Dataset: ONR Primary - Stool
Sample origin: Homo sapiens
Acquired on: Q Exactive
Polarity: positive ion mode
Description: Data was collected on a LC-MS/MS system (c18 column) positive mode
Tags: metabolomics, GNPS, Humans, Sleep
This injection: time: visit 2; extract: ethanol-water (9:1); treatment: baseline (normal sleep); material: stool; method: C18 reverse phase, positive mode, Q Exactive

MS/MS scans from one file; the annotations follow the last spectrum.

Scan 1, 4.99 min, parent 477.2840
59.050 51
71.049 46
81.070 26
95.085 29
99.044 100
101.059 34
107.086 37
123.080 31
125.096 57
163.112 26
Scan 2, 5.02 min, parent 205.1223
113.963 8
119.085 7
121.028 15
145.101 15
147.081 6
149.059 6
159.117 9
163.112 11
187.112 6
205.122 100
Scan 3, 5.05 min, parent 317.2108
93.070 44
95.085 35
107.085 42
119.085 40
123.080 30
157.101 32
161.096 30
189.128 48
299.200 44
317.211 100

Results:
1 (477.2840): Formula only (level 4): C27H40O7, [M+H]+.
Peaks: 163.112 C11H15O+; 125.096 C8H13O+; 123.080 C8H11O+; 107.086 C8H11+; 101.059 C5H9O2+; 99.044 C5H7O2+; 95.085 C7H11+; 81.070 C6H9+; 71.049 C4H7O+; 59.050 C3H7O+
2 (205.1223): Ion formula C13H17O2+; adduct and structure open. Possibly formed in the source.
Peaks: 205.122 C13H17O2+ precursor; 187.112 C13H15O+ (H2O lost); 163.112 C11H15O+ (C2H2O lost); 159.117 C12H15+ (CH2O2 lost); 149.059 C9H9O2+ (C4H8 lost); 147.081 C10H11O+ (C3H6O lost); 145.101 C11H13+ (C2H4O2 lost); 121.028 C7H5O2+ (C6H12 lost); 119.085 C9H11+ (C4H6O2 lost)
3 (317.2108): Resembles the [M+H-2H2O]+ spectrum of Dihydroartemisinin (CC1CCC2C(C)C(O)OC3OC4(C)CCC1C32OO4, m/z 249.1485); the precursor differs by +C5H8. That gives C20H29O3+. The scaffold is a hypothesis.
Peaks: 317.211 C20H29O3+ precursor; 299.200 C20H27O2+ (H2O lost); 189.128 C13H17O+; 161.096 C11H13O+; 157.101 C12H13+; 123.080 C8H11O+; 119.085 C9H11+; 107.085 C8H11+; 95.085 C7H11+; 93.070 C7H9+
